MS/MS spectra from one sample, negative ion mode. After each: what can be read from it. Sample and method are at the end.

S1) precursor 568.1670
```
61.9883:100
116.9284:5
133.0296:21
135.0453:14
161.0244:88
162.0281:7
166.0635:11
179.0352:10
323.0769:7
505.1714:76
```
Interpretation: Tentative composition C25H30NO14-. Estimated probability 0.79. Collision energy 27.5.
Peak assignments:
- 323.0769 C15H15O8-
- 179.0352 C9H7O4-
- 166.0635 C9H10O3-•
- 161.0244 C9H5O3-
- 135.0453 C8H7O2-
- 133.0296 C8H5O2-

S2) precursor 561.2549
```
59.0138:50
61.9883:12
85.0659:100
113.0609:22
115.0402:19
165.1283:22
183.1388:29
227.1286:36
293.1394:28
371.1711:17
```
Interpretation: Tentative composition C26H41O13-. Estimated probability 0.59. Collision energy 27.5.
Peak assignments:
- 371.1711 C18H27O8-
- 293.1394 C16H21O5-
- 227.1286 C12H19O4-
- 183.1388 C11H19O2-
- 165.1283 C11H17O-
- 115.0402 C5H7O3-
- 113.0609 C6H9O2-
- 85.0659 C5H9O-
- 59.0138 C2H3O2-

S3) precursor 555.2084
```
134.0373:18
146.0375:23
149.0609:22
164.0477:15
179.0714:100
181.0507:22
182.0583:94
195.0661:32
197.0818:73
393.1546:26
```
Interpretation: Ion C26H35O13-, likely [M-H]- of C26H36O13; structure open. Likely class: Lignan glycosides. Estimated probability 0.99. Collision energy 27.5.
Peak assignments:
- 197.0818 C10H13O4-
- 195.0661 C10H11O4-
- 182.0583 C9H10O4-•
- 181.0507 C9H9O4-
- 179.0714 C10H11O3-
- 164.0477 C9H8O3-•
- 149.0609 C9H9O2-
- 146.0375 C9H6O2-•
- 134.0373 C8H6O2-•

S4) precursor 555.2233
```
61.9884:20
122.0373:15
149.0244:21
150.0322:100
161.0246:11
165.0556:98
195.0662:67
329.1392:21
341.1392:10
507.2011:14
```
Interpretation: Composition C30H35O10-; not identified further. Estimated probability 0.94. Collision energy 27.5.
Peak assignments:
- 341.1392 C20H21O5-
- 329.1392 C19H21O5-
- 195.0662 C10H11O4-
- 165.0556 C9H9O3-
- 161.0246 C9H5O3-
- 150.0322 C8H6O3-•
- 149.0244 C8H5O3-
- 122.0373 C7H6O2-•

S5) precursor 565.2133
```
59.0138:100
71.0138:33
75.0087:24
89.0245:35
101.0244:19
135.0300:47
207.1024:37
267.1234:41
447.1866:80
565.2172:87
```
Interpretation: Ion C24H37O15-, likely [M-H]- of C24H38O15; structure open. Estimated probability 0.95. Collision energy 27.5.
Peak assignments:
- 565.2172 precursor
- 447.1866 C20H31O11-
- 267.1234 C14H19O5-
- 207.1024 C12H15O3-
- 135.0300 C4H7O5-
- 101.0244 C4H5O3-
- 89.0245 C3H5O3-
- 75.0087 C2H3O3-
- 71.0138 C3H3O2-
- 59.0138 C2H3O2-

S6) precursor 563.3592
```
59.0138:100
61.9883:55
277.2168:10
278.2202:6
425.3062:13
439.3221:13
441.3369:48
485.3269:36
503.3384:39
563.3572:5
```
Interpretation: Composition C32H51O8-; not identified further. Estimated probability 0.99. Collision energy 27.5.
Peak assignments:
- 563.3572 precursor
- 503.3384 C30H47O6-
- 485.3269 C30H45O5-
- 441.3369 C29H45O3-
- 439.3221 C29H43O3-
- 425.3062 C28H41O3-
- 59.0138 C2H3O2-

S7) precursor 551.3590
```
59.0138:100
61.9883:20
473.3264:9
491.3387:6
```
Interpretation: Composition C31H51O8-; not identified further. Estimated probability 0.98. Collision energy 27.5.
Peak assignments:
- 491.3387 C29H47O6-
- 473.3264 C29H45O5-
- 59.0138 C2H3O2-

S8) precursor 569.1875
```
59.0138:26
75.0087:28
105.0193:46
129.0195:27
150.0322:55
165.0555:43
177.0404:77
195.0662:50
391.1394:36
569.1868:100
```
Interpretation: Composition C26H33O14-; not identified further. Estimated probability 0.99. Collision energy 27.5.
Peak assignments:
- 569.1868 precursor
- 391.1394 C20H23O8-
- 195.0662 C10H11O4-
- 177.0404 C6H9O6-
- 165.0555 C9H9O3-
- 150.0322 C8H6O3-•
- 129.0195 C5H5O4-
- 105.0193 C3H5O4-
- 75.0087 C2H3O3-
- 59.0138 C2H3O2-

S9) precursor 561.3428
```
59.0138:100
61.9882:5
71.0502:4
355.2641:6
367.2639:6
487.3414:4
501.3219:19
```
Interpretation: Composition C32H49O8-; not identified further. Estimated probability 0.96. Collision energy 27.5.
Peak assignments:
- 501.3219 C30H45O6-
- 367.2639 C25H35O2-
- 355.2641 C24H35O2-
- 59.0138 C2H3O2-

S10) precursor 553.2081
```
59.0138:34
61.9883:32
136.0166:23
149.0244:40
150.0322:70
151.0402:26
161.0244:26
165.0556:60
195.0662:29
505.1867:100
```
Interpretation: Composition C30H33O10-; not identified further. Estimated probability 0.99. Collision energy 27.5.
Peak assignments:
- 505.1867 C29H29O8-
- 195.0662 C10H11O4-
- 165.0556 C9H9O3-
- 161.0244 C9H5O3-
- 151.0402 C8H7O3-
- 150.0322 C8H6O3-•
- 149.0244 C8H5O3-
- 136.0166 C7H4O3-•
- 59.0138 C2H3O2-

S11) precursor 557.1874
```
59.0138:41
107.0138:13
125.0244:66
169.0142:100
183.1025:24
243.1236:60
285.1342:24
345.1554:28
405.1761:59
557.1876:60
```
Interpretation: Composition C25H33O14-; not identified further. Estimated probability 0.99. Collision energy 27.5.
Peak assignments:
- 557.1876 precursor
- 405.1761 C18H29O10-
- 345.1554 C16H25O8-
- 285.1342 C14H21O6-
- 243.1236 C12H19O5-
- 183.1025 C10H15O3-
- 169.0142 C7H5O5-
- 125.0244 C6H5O3-
- 59.0138 C2H3O2-

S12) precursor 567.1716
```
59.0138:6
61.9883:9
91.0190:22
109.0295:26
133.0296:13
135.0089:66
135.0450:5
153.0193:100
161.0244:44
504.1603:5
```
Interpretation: Ion C26H31O14-, likely [M-H]- of C26H32O14; structure open. Estimated probability 0.99. Collision energy 27.5.
Peak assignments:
- 161.0244 C9H5O3-
- 153.0193 C7H5O4-
- 135.0450 C8H7O2-
- 133.0296 C8H5O2-
- 109.0295 C6H5O2-
- 59.0138 C2H3O2-

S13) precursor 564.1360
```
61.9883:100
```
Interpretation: Level 4: C25H26NO14-. Collision energy 27.5.

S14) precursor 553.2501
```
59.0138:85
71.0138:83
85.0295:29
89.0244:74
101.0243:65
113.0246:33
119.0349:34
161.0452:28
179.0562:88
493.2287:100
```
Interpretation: Ion C24H41O14-, likely [M+CH3COO]- of C22H38O12; structure open. Estimated probability 0.90. Collision energy 27.5.
Peak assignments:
- 493.2287 C22H37O12-
- 179.0562 C6H11O6-
- 161.0452 C6H9O5-
- 119.0349 C4H7O4-
- 113.0246 C5H5O3-
- 101.0243 C4H5O3-
- 89.0244 C3H5O3-
- 85.0295 C4H5O2-
- 71.0138 C3H3O2-
- 59.0138 C2H3O2-

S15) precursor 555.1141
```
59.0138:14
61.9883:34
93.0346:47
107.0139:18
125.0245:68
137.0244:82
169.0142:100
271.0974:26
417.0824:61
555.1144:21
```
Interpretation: Composition C27H23O13-; not identified further. Estimated probability 1.00. Collision energy 27.5.
Peak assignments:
- 555.1144 precursor
- 417.0824 C20H17O10-
- 271.0974 C16H15O4-
- 169.0142 C7H5O5-
- 137.0244 C7H5O3-
- 125.0245 C6H5O3-
- 93.0346 C6H5O-
- 59.0138 C2H3O2-

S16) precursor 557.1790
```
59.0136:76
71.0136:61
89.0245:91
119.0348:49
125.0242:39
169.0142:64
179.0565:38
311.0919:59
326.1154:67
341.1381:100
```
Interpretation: Ion C26H34ClO11-, likely [M+Cl]- of C26H34O11; structure open. Estimated probability 0.99. Collision energy 27.5.
Peak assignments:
- 341.1381 C14H26ClO7-
- 311.0919 C12H20ClO7-
- 179.0565 C6H11O6-
- 169.0142 C7H5O5-
- 125.0242 C6H5O3-
- 119.0348 C4H7O4-
- 89.0245 C3H5O3-
- 71.0136 C3H3O2-
- 59.0136 C2H3O2-

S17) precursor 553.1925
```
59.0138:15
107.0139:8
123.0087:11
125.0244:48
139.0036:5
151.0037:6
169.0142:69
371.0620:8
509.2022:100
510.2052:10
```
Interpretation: Ion C26H33O13-, likely [M-H]- of C26H34O13; structure open. Estimated probability 0.96. Collision energy 27.5.
Peak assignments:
- 509.2022 C25H33O11-
- 371.0620 C15H15O11-
- 169.0142 C7H5O5-
- 125.0244 C6H5O3-
- 59.0138 C2H3O2-

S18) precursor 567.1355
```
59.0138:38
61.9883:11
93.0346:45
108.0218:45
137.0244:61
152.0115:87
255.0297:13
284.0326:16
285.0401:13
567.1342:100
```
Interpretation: Composition C25H27O15-; not identified further. Estimated probability 0.98. Collision energy 27.5.
Peak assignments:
- 567.1342 precursor
- 285.0401 C15H9O6-
- 284.0326 C15H8O6-•
- 152.0115 C7H4O4-•
- 137.0244 C7H5O3-
- 108.0218 C6H4O2-•
- 93.0346 C6H5O-
- 59.0138 C2H3O2-

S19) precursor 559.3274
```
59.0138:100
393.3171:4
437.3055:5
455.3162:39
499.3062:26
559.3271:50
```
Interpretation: Composition C32H47O8-; not identified further. Estimated probability 1.00. Collision energy 27.5.
Peak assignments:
- 559.3271 precursor
- 499.3062 C30H43O6-
- 455.3162 C29H43O4-
- 437.3055 C29H41O3-
- 59.0138 C2H3O2-

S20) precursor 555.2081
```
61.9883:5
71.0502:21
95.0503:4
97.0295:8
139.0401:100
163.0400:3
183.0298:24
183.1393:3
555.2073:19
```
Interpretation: Ion C26H35O13-, likely [M-H]- of C26H36O13; structure open. Estimated probability 0.99. Collision energy 27.5.
Peak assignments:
- 555.2073 precursor
- 183.0298 C8H7O5-
- 139.0401 C7H7O3-
- 97.0295 C5H5O2-
- 71.0502 C4H7O-

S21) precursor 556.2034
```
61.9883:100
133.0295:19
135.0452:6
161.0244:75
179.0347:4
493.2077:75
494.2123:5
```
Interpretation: Precursor ion composition C25H34NO13-; no structure assigned. Collision energy 27.5.
Peak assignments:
- 161.0244 C9H5O3-
- 135.0452 C8H7O2-
- 133.0295 C8H5O2-

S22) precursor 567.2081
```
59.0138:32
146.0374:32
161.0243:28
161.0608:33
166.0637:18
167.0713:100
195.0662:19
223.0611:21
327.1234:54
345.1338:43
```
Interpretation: Ion C27H35O13-, likely [M+CH3COO]- of C25H32O11; structure open. Estimated probability 0.84. Collision energy 27.5.
Peak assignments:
- 345.1338 C19H21O6-
- 327.1234 C19H19O5-
- 223.0611 C11H11O5-
- 195.0662 C10H11O4-
- 167.0713 C9H11O3-
- 166.0637 C9H10O3-•
- 161.0608 C10H9O2-
- 161.0243 C9H5O3-
- 146.0374 C9H6O2-•
- 59.0138 C2H3O2-

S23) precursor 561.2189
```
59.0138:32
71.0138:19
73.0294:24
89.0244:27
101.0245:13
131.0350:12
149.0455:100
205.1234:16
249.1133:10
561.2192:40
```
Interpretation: Ion C25H37O14-, likely [M-H]- of C25H38O14; structure open. Estimated probability 0.97. Collision energy 27.5.
Peak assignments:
- 561.2192 precursor
- 249.1133 C14H17O4-
- 205.1234 C13H17O2-
- 149.0455 C5H9O5-
- 131.0350 C5H7O4-
- 101.0245 C4H5O3-
- 89.0244 C3H5O3-
- 73.0294 C3H5O2-
- 71.0138 C3H3O2-
- 59.0138 C2H3O2-

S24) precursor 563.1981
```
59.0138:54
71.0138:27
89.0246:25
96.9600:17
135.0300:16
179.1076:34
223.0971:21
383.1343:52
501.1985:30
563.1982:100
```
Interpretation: Composition C24H35O15-; not identified further. Estimated probability 0.99. Collision energy 27.5.
Peak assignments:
- 563.1982 precursor
- 501.1985 C23H33O12-
- 383.1343 C18H23O9-
- 223.0971 C12H15O4-
- 179.1076 C11H15O2-
- 135.0300 C4H7O5-
- 89.0246 C3H5O3-
- 71.0138 C3H3O2-
- 59.0138 C2H3O2-

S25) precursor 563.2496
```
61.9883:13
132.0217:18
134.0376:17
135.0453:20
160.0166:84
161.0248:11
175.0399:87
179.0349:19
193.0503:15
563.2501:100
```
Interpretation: Composition C29H39O11-; not identified further. Estimated probability 0.98. Collision energy 27.5.
Peak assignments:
- 563.2501 precursor
- 193.0503 C10H9O4-
- 179.0349 C9H7O4-
- 175.0399 C10H7O3-
- 161.0248 C9H5O3-
- 135.0453 C8H7O2-
- 134.0376 C8H6O2-•

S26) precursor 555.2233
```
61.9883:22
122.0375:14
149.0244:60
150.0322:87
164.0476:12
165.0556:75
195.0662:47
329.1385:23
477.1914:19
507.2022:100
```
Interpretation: Composition C30H35O10-; not identified further. Estimated probability 0.94. Collision energy 27.5.
Peak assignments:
- 507.2022 C29H31O8-
- 477.1914 C28H29O7-
- 195.0662 C10H11O4-
- 165.0556 C9H9O3-
- 164.0476 C9H8O3-•
- 150.0322 C8H6O3-•
- 149.0244 C8H5O3-
- 122.0375 C7H6O2-•

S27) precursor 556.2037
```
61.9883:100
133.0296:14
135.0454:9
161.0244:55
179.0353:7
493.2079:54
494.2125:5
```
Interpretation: Precursor ion composition C25H34NO13-; no structure assigned. Collision energy 27.5.
Peak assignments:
- 179.0353 C9H7O4-
- 161.0244 C9H5O3-
- 135.0454 C8H7O2-
- 133.0296 C8H5O2-

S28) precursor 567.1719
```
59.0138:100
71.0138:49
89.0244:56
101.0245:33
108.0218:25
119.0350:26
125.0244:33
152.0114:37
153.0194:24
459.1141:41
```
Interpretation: Formula only (level 4): ion C26H31O14-; adduct uncertain. Collision energy 27.5.
Peak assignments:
- 459.1141 C19H23O13-
- 153.0194 C7H5O4-
- 152.0114 C7H4O4-•
- 125.0244 C6H5O3-
- 119.0350 C4H7O4-
- 108.0218 C6H4O2-•
- 101.0245 C4H5O3-
- 89.0244 C3H5O3-
- 71.0138 C3H3O2-
- 59.0138 C2H3O2-

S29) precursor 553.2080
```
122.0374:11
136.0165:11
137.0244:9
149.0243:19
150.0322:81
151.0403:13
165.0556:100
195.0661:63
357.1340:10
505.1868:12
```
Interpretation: Ion C30H33O10-, likely [M-H]- of C30H34O10; structure open. Estimated probability 0.99. Collision energy 27.5.
Peak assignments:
- 505.1868 C29H29O8-
- 357.1340 C20H21O6-
- 195.0661 C10H11O4-
- 165.0556 C9H9O3-
- 151.0403 C8H7O3-
- 150.0322 C8H6O3-•
- 149.0243 C8H5O3-
- 137.0244 C7H5O3-
- 136.0165 C7H4O3-•
- 122.0374 C7H6O2-•
Structure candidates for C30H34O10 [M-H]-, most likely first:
- 0.08 COc1cc(C(O)C(CO)Oc2ccc(C3Oc4c(OC)cc(C=CCO)cc4C3CO)cc2OC)ccc1O
- 0.06 COc1cc(C(O)C(CO)Oc2ccc(C3OCC4C(c5ccc(O)c(OC)c5)OCC34)cc2OC)ccc1O
- 0.86 none of these

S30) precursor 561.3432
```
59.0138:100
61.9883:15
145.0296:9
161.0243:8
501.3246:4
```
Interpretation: Composition C32H49O8-; not identified further. Estimated probability 0.96. Collision energy 27.5.
Peak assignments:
- 161.0243 C9H5O3-
- 145.0296 C9H5O2-
- 59.0138 C2H3O2-

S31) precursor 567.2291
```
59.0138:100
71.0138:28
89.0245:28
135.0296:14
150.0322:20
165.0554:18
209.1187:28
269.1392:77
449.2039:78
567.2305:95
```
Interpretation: Level 4: C23H38O13 | [M+HCOO]-. Collision energy 27.5.
Peak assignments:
- 567.2305 precursor
- 449.2039 C20H33O11-
- 269.1392 C14H21O5-
- 209.1187 C12H17O3-
- 165.0554 C9H9O3-
- 150.0322 C8H6O3-•
- 135.0296 C4H7O5-
- 89.0245 C3H5O3-
- 71.0138 C3H3O2-
- 59.0138 C2H3O2-

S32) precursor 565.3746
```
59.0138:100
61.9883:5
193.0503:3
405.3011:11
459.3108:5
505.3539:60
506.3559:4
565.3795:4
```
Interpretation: Composition C32H53O8-; not identified further. Estimated probability 0.99. Collision energy 27.5.
Peak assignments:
- 565.3795 precursor
- 505.3539 C30H49O6-
- 459.3108 C28H43O5-
- 405.3011 C25H41O4-
- 59.0138 C2H3O2-

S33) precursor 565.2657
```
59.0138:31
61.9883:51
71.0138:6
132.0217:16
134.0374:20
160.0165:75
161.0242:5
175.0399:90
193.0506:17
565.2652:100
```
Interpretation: Composition C29H41O11-; not identified further. Estimated probability 0.98. Collision energy 27.5.
Peak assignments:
- 565.2652 precursor
- 193.0506 C10H9O4-
- 175.0399 C10H7O3-
- 161.0242 C9H5O3-
- 134.0374 C8H6O2-•
- 71.0138 C3H3O2-
- 59.0138 C2H3O2-

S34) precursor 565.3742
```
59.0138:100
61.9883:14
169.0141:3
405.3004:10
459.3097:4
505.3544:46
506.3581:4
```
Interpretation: Composition C32H53O8-; not identified further. Estimated probability 0.99. Collision energy 27.5.
Peak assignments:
- 505.3544 C30H49O6-
- 405.3004 C25H41O4-
- 59.0138 C2H3O2-

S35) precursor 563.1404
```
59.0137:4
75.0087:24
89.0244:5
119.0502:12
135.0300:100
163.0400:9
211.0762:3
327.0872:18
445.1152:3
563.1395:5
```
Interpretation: C26H27O14- fits the precursor and fragments; [M-H]- of C26H28O14. Structure not assigned. Collision energy 27.5.
Peak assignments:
- 563.1395 precursor
- 327.0872 C18H15O6-
- 163.0400 C9H7O3-
- 135.0300 C4H7O5-
- 119.0502 C8H7O-
- 89.0244 C3H5O3-
- 75.0087 C2H3O3-

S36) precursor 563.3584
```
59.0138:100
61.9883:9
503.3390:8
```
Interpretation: Composition C32H51O8-; not identified further. Estimated probability 0.99. Collision energy 27.5.
Peak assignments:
- 503.3390 C30H47O6-
- 59.0138 C2H3O2-

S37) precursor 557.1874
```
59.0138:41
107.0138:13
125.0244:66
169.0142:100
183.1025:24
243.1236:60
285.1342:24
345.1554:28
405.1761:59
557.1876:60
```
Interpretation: Composition C25H33O14-; not identified further. Estimated probability 0.99. Collision energy 27.5.
Peak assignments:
- 557.1876 precursor
- 405.1761 C18H29O10-
- 345.1554 C16H25O8-
- 285.1342 C14H21O6-
- 243.1236 C12H19O5-
- 183.1025 C10H15O3-
- 169.0142 C7H5O5-
- 125.0244 C6H5O3-
- 59.0138 C2H3O2-

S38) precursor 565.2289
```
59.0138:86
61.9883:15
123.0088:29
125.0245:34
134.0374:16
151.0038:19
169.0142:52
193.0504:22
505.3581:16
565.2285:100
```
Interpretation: Composition C28H37O12-; not identified further. Estimated probability 0.98. Collision energy 27.5.
Peak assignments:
- 565.2285 precursor
- 193.0504 C10H9O4-
- 169.0142 C7H5O5-
- 134.0374 C8H6O2-•
- 125.0245 C6H5O3-
- 59.0138 C2H3O2-

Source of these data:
Species named by the depositors: Rosa multiflora
Mass spectrometer: Q Exactive
Data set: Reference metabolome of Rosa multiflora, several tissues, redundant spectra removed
